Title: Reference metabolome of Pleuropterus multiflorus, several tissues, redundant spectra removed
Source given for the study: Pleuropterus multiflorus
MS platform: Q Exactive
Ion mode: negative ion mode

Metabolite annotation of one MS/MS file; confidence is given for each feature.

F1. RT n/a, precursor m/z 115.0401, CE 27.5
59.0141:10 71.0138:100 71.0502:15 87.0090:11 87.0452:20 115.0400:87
Ion C5H7O3-, likely [M-H]- of C5H8O3; structure open.
Assigned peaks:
m/z 59.0141 C2H3O2- (loss of C3H4O)
m/z 71.0138 C3H3O2- (loss of C2H4O)
m/z 71.0502 C4H7O- (loss of CO2)
m/z 87.0090 C3H3O3- (loss of C2H4)
m/z 87.0452 C4H7O2- (loss of CO)
m/z 115.0400 C5H7O3- (precursor)
Candidates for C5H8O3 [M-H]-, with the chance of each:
3-ethenoxypropanoic acid, C=COCCC(=O)O: 8%
3-hydroxycyclobutane-1-carboxylic acid, O=C(O)C1CC(O)C1: 5%
4-methyloxetane-2-carboxylic acid, CC1CC(C(=O)O)O1: 4%
3-hydroxy-2-methylidenebutanoic acid, C=C(C(=O)O)C(C)O: 3%
other: 80%

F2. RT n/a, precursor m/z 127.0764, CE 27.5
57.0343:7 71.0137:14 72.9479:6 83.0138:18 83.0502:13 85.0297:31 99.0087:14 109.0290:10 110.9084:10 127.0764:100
Ion C7H11O2-, likely [M-H]- of C7H12O2; structure open.
Assigned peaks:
m/z 57.0343 C3H5O- (loss of C4H6O)
m/z 71.0137 C3H3O2- (loss of C4H8)
m/z 83.0138 C4H3O2- (loss of C3H8)
m/z 83.0502 C5H7O- (loss of C2H4O)
m/z 85.0297 C4H5O2- (loss of C3H6)
m/z 127.0764 C7H11O2- (precursor)
Candidates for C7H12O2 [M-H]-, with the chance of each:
Cyclohexanecarboxylic acid, O=C(O)C1CCCCC1: 22%
4-Heptenoic acid, CCC=CCCC(=O)O: 5%
1-methylcyclopentanecarboxylic acid, CC1(C(=O)O)CCCC1: 5%
other: 68%

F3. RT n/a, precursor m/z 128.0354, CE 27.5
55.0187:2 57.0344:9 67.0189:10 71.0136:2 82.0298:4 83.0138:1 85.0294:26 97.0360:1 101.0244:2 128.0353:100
Composition C5H6NO3-; not identified further.
Assigned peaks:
m/z 55.0187 C3H3O- (loss of C2H3NO2)
m/z 57.0344 C3H5O- (loss of C2HNO2)
m/z 67.0189 C4H3O- (loss of CH3NO2)
m/z 71.0136 C3H3O2- (loss of C2H3NO)
m/z 82.0298 C4H4NO- (loss of CH2O2)
m/z 83.0138 C4H3O2- (loss of CH3NO)
m/z 85.0294 C4H5O2- (loss of HNCO)
m/z 101.0244 C4H5O3- (loss of HCN)
m/z 128.0353 C5H6NO3- (precursor)

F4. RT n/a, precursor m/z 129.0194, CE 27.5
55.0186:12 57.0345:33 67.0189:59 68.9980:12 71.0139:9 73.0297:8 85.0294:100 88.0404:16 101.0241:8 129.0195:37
Composition C5H5O4-; not identified further.
Assigned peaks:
m/z 55.0186 C3H3O- (loss of C2H2O3)
m/z 57.0345 C3H5O- (loss of C2O3)
m/z 67.0189 C4H3O- (loss of CH2O3)
m/z 68.9980 C3HO2- (loss of C2H4O2)
m/z 71.0139 C3H3O2- (loss of C2H2O2)
m/z 73.0297 C3H5O2- (loss of C2O2)
m/z 85.0294 C4H5O2- (loss of CO2)
m/z 101.0241 C4H5O3- (loss of CO)
m/z 129.0195 C5H5O4- (precursor)

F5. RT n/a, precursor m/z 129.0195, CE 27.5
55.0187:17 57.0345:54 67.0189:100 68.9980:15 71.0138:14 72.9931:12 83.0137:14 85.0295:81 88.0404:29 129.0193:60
Composition C5H5O4-; not identified further.
Assigned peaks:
m/z 55.0187 C3H3O- (loss of C2H2O3)
m/z 57.0345 C3H5O- (loss of C2O3)
m/z 67.0189 C4H3O- (loss of CH2O3)
m/z 68.9980 C3HO2- (loss of C2H4O2)
m/z 71.0138 C3H3O2- (loss of C2H2O2)
m/z 72.9931 C2HO3- (loss of C3H4O)
m/z 83.0137 C4H3O2- (loss of CH2O2)
m/z 85.0295 C4H5O2- (loss of CO2)
m/z 129.0193 C5H5O4- (precursor)

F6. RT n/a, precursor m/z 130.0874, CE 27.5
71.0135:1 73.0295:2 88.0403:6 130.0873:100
Ion C6H12NO2-, likely [M-H]- of C6H13NO2; structure open.
Assigned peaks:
m/z 71.0135 C3H3O2- (loss of C3H9N)
m/z 73.0295 C3H5O2- (loss of C3H7N)
m/z 88.0403 C3H6NO2- (loss of C3H6)
m/z 130.0873 C6H12NO2- (precursor)

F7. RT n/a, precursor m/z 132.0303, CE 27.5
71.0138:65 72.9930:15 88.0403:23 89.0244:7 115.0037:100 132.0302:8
C4H7NO4, seen as [M-H]-; assigned to Aspartic acid, NC(CC(=O)O)C(=O)O.
Assigned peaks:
m/z 71.0138 C3H3O2- (loss of CH3NO2)
m/z 72.9930 C2HO3- (loss of C2H5NO)
m/z 88.0403 C3H6NO2- (loss of CO2)
m/z 89.0244 C3H5O3- (loss of HNCO)
m/z 115.0037 C4H3O4- (loss of NH3)
m/z 132.0302 C4H6NO4- (precursor)
Candidates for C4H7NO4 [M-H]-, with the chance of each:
Aspartic acid, NC(CC(=O)O)C(=O)O: 95%
other: 5%

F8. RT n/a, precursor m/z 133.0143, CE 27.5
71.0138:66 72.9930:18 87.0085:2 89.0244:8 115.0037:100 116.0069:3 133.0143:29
Composition C4H5O5-; not identified further. Class: Hydroxy acids and derivatives.
Assigned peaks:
m/z 71.0138 C3H3O2- (loss of CH2O3)
m/z 72.9930 C2HO3- (loss of C2H4O2)
m/z 89.0244 C3H5O3- (loss of CO2)
m/z 115.0037 C4H3O4- (loss of H2O)
m/z 133.0143 C4H5O5- (precursor)

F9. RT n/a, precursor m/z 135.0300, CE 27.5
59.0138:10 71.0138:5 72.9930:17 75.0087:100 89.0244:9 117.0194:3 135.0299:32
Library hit: Threonic acid; C4H8O5; [M-H]-; O=C(O)C(O)C(O)CO. (Organic oxygen compounds / Organooxygen compounds).
Assigned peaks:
m/z 59.0138 C2H3O2- acetate or sugar cross-ring ion
m/z 71.0138 C3H3O2- (loss of CH2O2 + H2O)
m/z 72.9930 C2HO3- (loss of C2H6O2)
m/z 75.0087 C2H3O3- (loss of C2H4O2)
m/z 89.0244 C3H5O3- (loss of CH2O2)
m/z 117.0194 C4H5O4- (loss of H2O)
m/z 135.0299 C4H7O5- (precursor)

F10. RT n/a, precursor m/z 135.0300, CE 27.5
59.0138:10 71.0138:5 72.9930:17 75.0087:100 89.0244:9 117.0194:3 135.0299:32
Putatively Threonic acid (C4H8O5, [M-H]-): O=C(O)C(O)C(O)CO.
Assigned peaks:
m/z 59.0138 C2H3O2- acetate or sugar cross-ring ion
m/z 71.0138 C3H3O2- (loss of CH2O2 + H2O)
m/z 72.9930 C2HO3- (loss of C2H6O2)
m/z 75.0087 C2H3O3- (loss of C2H4O2)
m/z 89.0244 C3H5O3- (loss of CH2O2)
m/z 117.0194 C4H5O4- (loss of H2O)
m/z 135.0299 C4H7O5- (precursor)

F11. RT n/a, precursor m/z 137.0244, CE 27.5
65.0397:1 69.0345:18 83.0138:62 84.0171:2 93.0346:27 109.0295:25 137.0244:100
Ion C7H5O3-, likely [M-H]- of C7H6O3; structure open.
Assigned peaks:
m/z 83.0138 C4H3O2- (loss of C3H2O)
m/z 93.0346 C6H5O- (loss of CO2)
m/z 109.0295 C6H5O2- (loss of CO)
m/z 137.0244 C7H5O3- (precursor)
Candidates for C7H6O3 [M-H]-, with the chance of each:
3,5-Dihydroxybenzaldehyde, O=Cc1cc(O)cc(O)c1: 16%
3,6-dihydroxycyclohepta-2,4,6-trien-1-one, O=c1cc(O)ccc(O)c1: 11%
O=c1ccc(O)ccc1O (in silico): 7%
O=C1C=CC(O)=CC1=CO: 6%
other: 60%

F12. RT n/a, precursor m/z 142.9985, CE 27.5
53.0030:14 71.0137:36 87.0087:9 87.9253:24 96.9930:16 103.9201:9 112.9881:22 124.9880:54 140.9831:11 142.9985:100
Composition C5H3O5-; not identified further.
Assigned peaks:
m/z 53.0030 C3HO- (loss of C2H2O4)
m/z 71.0137 C3H3O2- (loss of C2O3)
m/z 87.0087 C3H3O3- (loss of C2O2)
m/z 96.9930 C4HO3- (loss of CH2O2)
m/z 112.9881 C4HO4- (loss of CH2O)
m/z 142.9985 C5H3O5- (precursor)

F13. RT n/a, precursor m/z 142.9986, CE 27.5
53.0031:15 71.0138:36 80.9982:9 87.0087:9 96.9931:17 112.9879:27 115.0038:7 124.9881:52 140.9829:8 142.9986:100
Composition C5H3O5-; not identified further.
Assigned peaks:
m/z 53.0031 C3HO- (loss of C2H2O4)
m/z 71.0138 C3H3O2- (loss of C2O3)
m/z 80.9982 C4HO2- (loss of CH2O3)
m/z 87.0087 C3H3O3- (loss of C2O2)
m/z 96.9931 C4HO3- (loss of CH2O2)
m/z 112.9879 C4HO4- (loss of CH2O)
m/z 115.0038 C4H3O4- (loss of CO)
m/z 142.9986 C5H3O5- (precursor)

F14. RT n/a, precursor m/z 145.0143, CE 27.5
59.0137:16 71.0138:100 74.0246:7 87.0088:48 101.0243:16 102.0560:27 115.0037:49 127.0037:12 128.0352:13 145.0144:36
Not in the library, but it fragments like Ascorbic acid (O=C1OC(C(O)CO)C(O)=C1O) offset by -30.0106 = -CH2O. Likely C5H6O5, observed as [M-H]-. Treat the relationship as a lead only.
Assigned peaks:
m/z 59.0137 C2H3O2- (loss of C3H2O3)
m/z 71.0138 C3H3O2- (loss of C2H2O3)
m/z 87.0088 C3H3O3- (loss of C2H2O2)
m/z 101.0243 C4H5O3- (loss of CO2)
m/z 115.0037 C4H3O4- (loss of CH2O)
m/z 127.0037 C5H3O4- (loss of H2O)
m/z 145.0144 C5H5O5- (precursor)

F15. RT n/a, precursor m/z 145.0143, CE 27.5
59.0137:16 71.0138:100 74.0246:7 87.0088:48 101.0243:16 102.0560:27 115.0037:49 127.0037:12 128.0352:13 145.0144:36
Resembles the [M-H]- spectrum of Ascorbic acid (O=C1OC(C(O)CO)C(O)=C1O, m/z 175.0248); the precursor differs by -CH2O. Ion C5H5O5-, neutral C5H6O5. The formula is firmer than the structure.
Assigned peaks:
m/z 59.0137 C2H3O2- (loss of C3H2O3)
m/z 71.0138 C3H3O2- (loss of C2H2O3)
m/z 87.0088 C3H3O3- (loss of C2H2O2)
m/z 101.0243 C4H5O3- (loss of CO2)
m/z 115.0037 C4H3O4- (loss of CH2O)
m/z 127.0037 C5H3O4- (loss of H2O)
m/z 145.0144 C5H5O5- (precursor)

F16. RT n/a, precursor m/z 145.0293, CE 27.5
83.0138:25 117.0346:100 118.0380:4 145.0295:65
Ion C9H5O2-, likely [M-H]- of C9H6O2; structure open.
Assigned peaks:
m/z 117.0346 C8H5O- (loss of CO)
m/z 145.0295 C9H5O2- (precursor)
Candidates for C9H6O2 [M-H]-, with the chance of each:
4-hydroxyinden-1-one, O=C1C=Cc2c(O)cccc21: 18%
2-hydroxyinden-1-one, O=C1C(O)=Cc2ccccc21: 10%
Coumarin, O=c1ccc2ccccc2o1: 8%
other: 64%

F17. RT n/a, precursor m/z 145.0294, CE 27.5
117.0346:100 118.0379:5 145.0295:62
Ion C9H5O2-, likely [M-H]- of C9H6O2; structure open.
Assigned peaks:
m/z 117.0346 C8H5O- (loss of CO)
m/z 145.0295 C9H5O2- (precursor)
Candidates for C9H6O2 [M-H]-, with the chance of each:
4-hydroxyinden-1-one, O=C1C=Cc2c(O)cccc21: 18%
2-hydroxyinden-1-one, O=C1C(O)=Cc2ccccc21: 10%
Coumarin, O=c1ccc2ccccc2o1: 8%
other: 64%

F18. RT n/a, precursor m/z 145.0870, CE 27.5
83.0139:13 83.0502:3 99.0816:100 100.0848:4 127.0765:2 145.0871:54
Composition C7H13O3-; not identified further.
Assigned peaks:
m/z 83.0139 C4H3O2- (loss of C3H10O)
m/z 99.0816 C6H11O- (loss of CH2O2)
m/z 145.0871 C7H13O3- (precursor)

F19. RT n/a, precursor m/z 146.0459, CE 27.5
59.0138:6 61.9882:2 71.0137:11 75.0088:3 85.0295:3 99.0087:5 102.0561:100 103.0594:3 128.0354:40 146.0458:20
C5H9NO4, seen as [M-H]-; assigned to glutamic acid, NC(CCC(=O)O)C(=O)O. Class: Carboxylic acids and derivatives.
Assigned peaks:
m/z 59.0138 C2H3O2- acetate or sugar cross-ring ion
m/z 71.0137 C3H3O2- (loss of C2H5NO2)
m/z 99.0087 C4H3O3- (loss of CH5NO)
m/z 102.0561 C4H8NO2- (loss of CO2)
m/z 128.0354 C5H6NO3- (loss of H2O)
m/z 146.0458 C5H8NO4- (precursor)
Candidates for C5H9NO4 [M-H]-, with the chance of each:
glutamic acid, NC(CCC(=O)O)C(=O)O: 93%
other: 7%

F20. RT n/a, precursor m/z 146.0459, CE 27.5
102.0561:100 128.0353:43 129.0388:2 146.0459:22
C5H9NO4, seen as [M-H]-; assigned to glutamic acid, NC(CCC(=O)O)C(=O)O. Class: Carboxylic acids and derivatives.
Assigned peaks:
m/z 102.0561 C4H8NO2- (loss of CO2)
m/z 128.0353 C5H6NO3- (loss of H2O)
m/z 146.0459 C5H8NO4- (precursor)
Candidates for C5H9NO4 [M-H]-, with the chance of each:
glutamic acid, NC(CCC(=O)O)C(=O)O: 96%
other: 4%

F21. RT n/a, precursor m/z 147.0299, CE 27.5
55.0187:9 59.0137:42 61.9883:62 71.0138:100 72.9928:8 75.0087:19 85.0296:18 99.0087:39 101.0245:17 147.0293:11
Composition C5H7O5-; not identified further.
Assigned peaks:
m/z 55.0187 C3H3O- (loss of C2H4O4)
m/z 59.0137 C2H3O2- (loss of C3H4O3)
m/z 71.0138 C3H3O2- (loss of C2H4O3)
m/z 72.9928 C2HO3- (loss of C3H6O2)
m/z 75.0087 C2H3O3- (loss of C3H4O2)
m/z 85.0296 C4H5O2- (loss of CH2O3)
m/z 99.0087 C4H3O3- (loss of CH4O2)
m/z 101.0245 C4H5O3- (loss of CH2O2)
m/z 147.0293 C5H7O5- (precursor)

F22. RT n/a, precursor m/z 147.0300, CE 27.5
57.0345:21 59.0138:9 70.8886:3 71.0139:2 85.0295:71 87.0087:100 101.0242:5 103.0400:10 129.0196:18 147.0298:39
Citramalic acid, C5H8O5, [M-H]-, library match (level 2). SMILES CC(O)(CC(=O)O)C(=O)O.
Assigned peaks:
m/z 57.0345 C3H5O- (loss of C2H2O4)
m/z 59.0138 C2H3O2- acetate or sugar cross-ring ion
m/z 85.0295 C4H5O2- (loss of CH2O3)
m/z 87.0087 C3H3O3- (loss of C2H4O2)
m/z 101.0242 C4H5O3- (loss of CH2O2)
m/z 103.0400 C4H7O3- (loss of CO2)
m/z 129.0196 C5H5O4- (loss of H2O)
m/z 147.0298 C5H7O5- (precursor)

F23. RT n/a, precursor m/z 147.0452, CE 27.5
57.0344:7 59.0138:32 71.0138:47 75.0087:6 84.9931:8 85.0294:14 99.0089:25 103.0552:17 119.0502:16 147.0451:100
Composition C9H7O2-; not identified further.
Assigned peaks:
m/z 59.0138 C2H3O2- (loss of C7H4)
m/z 71.0138 C3H3O2- (loss of C6H4)
m/z 103.0552 C8H7- (loss of CO2)
m/z 119.0502 C8H7O- (loss of CO)
m/z 147.0451 C9H7O2- (precursor)

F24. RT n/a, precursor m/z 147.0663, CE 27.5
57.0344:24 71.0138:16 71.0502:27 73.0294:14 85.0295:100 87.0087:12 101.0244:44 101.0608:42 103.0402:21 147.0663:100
Composition C6H11O4-; not identified further.
Assigned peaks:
m/z 57.0344 C3H5O- (loss of C3H6O3)
m/z 71.0138 C3H3O2- (loss of C3H8O2)
m/z 71.0502 C4H7O- (loss of C2H4O3)
m/z 73.0294 C3H5O2- (loss of C3H6O2)
m/z 85.0295 C4H5O2- (loss of C2H6O2)
m/z 87.0087 C3H3O3- (loss of C3H8O)
m/z 101.0244 C4H5O3- (loss of C2H6O)
m/z 101.0608 C5H9O2- (loss of CH2O2)
m/z 103.0402 C4H7O3- (loss of C2H4O)
m/z 147.0663 C6H11O4- (precursor)

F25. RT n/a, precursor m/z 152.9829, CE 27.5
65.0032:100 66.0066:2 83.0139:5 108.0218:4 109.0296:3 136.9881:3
Composition C6HO5-; not identified further.
Assigned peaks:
m/z 65.0032 C4HO- (loss of C2O4)

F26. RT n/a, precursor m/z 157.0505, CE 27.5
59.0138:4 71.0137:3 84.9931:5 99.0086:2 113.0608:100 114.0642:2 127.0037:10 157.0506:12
Ion C7H9O4-, likely [M-H]- of C7H10O4; structure open.
Assigned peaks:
m/z 59.0138 C2H3O2- (loss of C5H6O2)
m/z 84.9931 C3HO3- (loss of C4H8O)
m/z 113.0608 C6H9O2- (loss of CO2)
m/z 127.0037 C5H3O4- (loss of C2H6)
m/z 157.0506 C7H9O4- (precursor)
Candidates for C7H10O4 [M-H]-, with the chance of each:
2-ethylpent-2-enedioic acid, CCC(=CCC(=O)O)C(=O)O: 8%
hept-2-enedioic acid, O=C(O)C=CCCCC(=O)O: 6%
other: 86%

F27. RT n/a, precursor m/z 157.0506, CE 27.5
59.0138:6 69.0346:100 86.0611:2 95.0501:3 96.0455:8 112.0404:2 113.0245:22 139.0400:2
Ion C7H9O4-, likely [M-H]- of C7H10O4; structure open.
Assigned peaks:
m/z 59.0138 C2H3O2- (loss of C5H6O2)
m/z 69.0346 C4H5O- (loss of C3H4O3)
m/z 113.0245 C5H5O3- (loss of C2H4O)

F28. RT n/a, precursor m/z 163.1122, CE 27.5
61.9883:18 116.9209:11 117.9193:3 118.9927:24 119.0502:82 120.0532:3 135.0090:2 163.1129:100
Composition C11H15O-; not identified further.
Assigned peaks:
m/z 119.0502 C8H7O- (loss of C3H8)
m/z 163.1129 C11H15O- (precursor)

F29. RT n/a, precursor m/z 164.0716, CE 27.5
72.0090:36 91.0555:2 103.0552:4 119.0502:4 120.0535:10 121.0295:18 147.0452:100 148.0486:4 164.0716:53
Putatively Phenylalanine (C9H11NO2, [M-H]-): c1cccc(CC(N)C(=O)O)c1.
Assigned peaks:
m/z 72.0090 C2H2NO2- (loss of C7H8)
m/z 119.0502 C8H7O- (loss of CH3NO)
m/z 121.0295 C7H5O2- (loss of C2H5N)
m/z 147.0452 C9H7O2- (loss of NH3)
m/z 164.0716 C9H10NO2- (precursor)

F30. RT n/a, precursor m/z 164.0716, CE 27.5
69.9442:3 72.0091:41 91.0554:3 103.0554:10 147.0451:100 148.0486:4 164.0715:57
C9H11NO2, seen as [M-H]-; assigned to Phenylalanine, NC(Cc1ccccc1)C(=O)O. Class: Carboxylic acids and derivatives.
Assigned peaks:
m/z 72.0091 C2H2NO2- (loss of C7H8)
m/z 103.0554 C8H7- (loss of CH3NO2)
m/z 147.0451 C9H7O2- (loss of NH3)
m/z 164.0715 C9H10NO2- (precursor)
Candidates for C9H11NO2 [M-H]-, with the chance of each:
Phenylalanine, NC(Cc1ccccc1)C(=O)O: 97%
other: 3%

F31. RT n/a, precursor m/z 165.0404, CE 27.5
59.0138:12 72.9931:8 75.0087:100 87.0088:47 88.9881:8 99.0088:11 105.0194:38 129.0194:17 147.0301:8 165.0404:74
Composition C5H9O6-; not identified further. Class: Organooxygen compounds.
Assigned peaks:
m/z 59.0138 C2H3O2-
m/z 72.9931 C2HO3- (loss of C3H8O3)
m/z 75.0087 C2H3O3- (loss of C3H6O3)
m/z 87.0088 C3H3O3- (loss of C2H6O3)
m/z 88.9881 C2HO4- (loss of C3H8O2)
m/z 99.0088 C4H3O3- (loss of CH6O3)
m/z 105.0194 C3H5O4- (loss of C2H4O2)
m/z 129.0194 C5H5O4- (loss of 2 H2O)
m/z 147.0301 C5H7O5- (loss of H2O)
m/z 165.0404 C5H9O6- (precursor)

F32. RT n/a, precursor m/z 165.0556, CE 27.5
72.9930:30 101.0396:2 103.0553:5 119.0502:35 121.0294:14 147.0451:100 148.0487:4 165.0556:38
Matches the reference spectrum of 3-phenyllactic acid. Formula C9H10O3, ion [M-H]-, structure O=C(O)C(O)Cc1ccccc1. Could also be Tropic acid (O=C(O)C(CO)c1ccccc1).
Assigned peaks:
m/z 72.9930 C2HO3- (loss of C7H8)
m/z 103.0553 C8H7- (loss of CH2O3)
m/z 119.0502 C8H7O- (loss of CH2O2)
m/z 147.0451 C9H7O2- (loss of H2O)
m/z 165.0556 C9H9O3- (precursor)

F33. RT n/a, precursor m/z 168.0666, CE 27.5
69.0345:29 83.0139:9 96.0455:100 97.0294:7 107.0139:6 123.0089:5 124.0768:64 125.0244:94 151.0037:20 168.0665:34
Composition C8H10NO3-; not identified further.
Assigned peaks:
m/z 69.0345 C4H5O- (loss of C4H5NO2)
m/z 83.0139 C4H3O2- (loss of C4H7NO)
m/z 96.0455 C5H6NO- (loss of C3H4O2)
m/z 97.0294 C5H5O2- (loss of C3H5NO)
m/z 124.0768 C7H10NO- (loss of CO2)
m/z 125.0244 C6H5O3- (loss of C2H5N)
m/z 168.0665 C8H10NO3- (precursor)

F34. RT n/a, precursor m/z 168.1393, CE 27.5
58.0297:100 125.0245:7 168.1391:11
Ion C10H18NO-, likely [M-H]- of C10H19NO; structure open.
Assigned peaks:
m/z 58.0297 C2H4NO-
m/z 168.1391 C10H18NO- (precursor)

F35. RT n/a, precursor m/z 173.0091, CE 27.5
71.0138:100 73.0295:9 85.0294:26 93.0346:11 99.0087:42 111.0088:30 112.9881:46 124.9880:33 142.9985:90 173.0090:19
[M-H]-, C6H6O6, O=C1OC(C(O)CO)C(=O)C1=O, Dehydroascorbic acid [level 2]. Compound class: Organoheterocyclic compounds > Lactones.
Assigned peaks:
m/z 71.0138 C3H3O2-
m/z 73.0295 C3H5O2- (loss of C3O4)
m/z 85.0294 C4H5O2- (loss of C2O4)
m/z 99.0087 C4H3O3- (loss of C2H2O3)
m/z 111.0088 C5H3O3- (loss of CH2O3)
m/z 112.9881 C4HO4- (piece *C1OC(=O)C(=O)C1=O)
m/z 142.9985 C5H3O5- (loss of CH2O)
m/z 173.0090 C6H5O6- (precursor)

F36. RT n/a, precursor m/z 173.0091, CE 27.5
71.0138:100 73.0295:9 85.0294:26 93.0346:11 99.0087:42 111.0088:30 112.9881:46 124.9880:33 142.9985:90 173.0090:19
[M-H]- of Dehydroascorbic acid (C6H6O6); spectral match. O=C1OC(C(O)CO)C(=O)C1=O.
Assigned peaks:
m/z 71.0138 C3H3O2-
m/z 73.0295 C3H5O2- (loss of C3O4)
m/z 85.0294 C4H5O2- (loss of C2O4)
m/z 99.0087 C4H3O3- (loss of C2H2O3)
m/z 111.0088 C5H3O3- (loss of CH2O3)
m/z 112.9881 C4HO4- (piece *C1OC(=O)C(=O)C1=O)
m/z 142.9985 C5H3O5- (loss of CH2O)
m/z 173.0090 C6H5O6- (precursor)

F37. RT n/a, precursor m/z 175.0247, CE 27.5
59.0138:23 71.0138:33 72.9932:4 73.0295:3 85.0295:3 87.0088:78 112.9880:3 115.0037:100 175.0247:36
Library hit: Ascorbic acid; C6H8O6; [M-H]-; OC1=C(O)C(=O)OC1C(O)CO. The spectrum does not separate it from OCC(O)c1oc(O)c(O)c1O.
Assigned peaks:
m/z 59.0138 C2H3O2-
m/z 71.0138 C3H3O2-
m/z 72.9932 C2HO3-
m/z 73.0295 C3H5O2-
m/z 85.0295 C4H5O2- (loss of C2H2O4)
m/z 87.0088 C3H3O3- (loss of C3H4O3)
m/z 112.9880 C4HO4- (loss of C2H6O2)
m/z 115.0037 C4H3O4- (loss of C2H4O2)
m/z 175.0247 C6H7O6- (precursor)

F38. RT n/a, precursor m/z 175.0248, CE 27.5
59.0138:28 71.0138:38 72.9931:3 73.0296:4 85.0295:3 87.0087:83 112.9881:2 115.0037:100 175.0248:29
Level 2: Ascorbic acid | C6H8O6 | [M-H]- | O=C1OC(C(O)CO)C(O)=C1O The spectrum does not separate it from OCC(O)c1oc(O)c(O)c1O. Class: Dihydrofurans.
Assigned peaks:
m/z 59.0138 C2H3O2-
m/z 71.0138 C3H3O2-
m/z 72.9931 C2HO3-
m/z 73.0296 C3H5O2-
m/z 85.0295 C4H5O2- (loss of C2H2O4)
m/z 87.0087 C3H3O3- (loss of C3H4O3)
m/z 112.9881 C4HO4- (loss of C2H6O2)
m/z 115.0037 C4H3O4- (loss of C2H4O2)
m/z 175.0248 C6H7O6- (precursor)
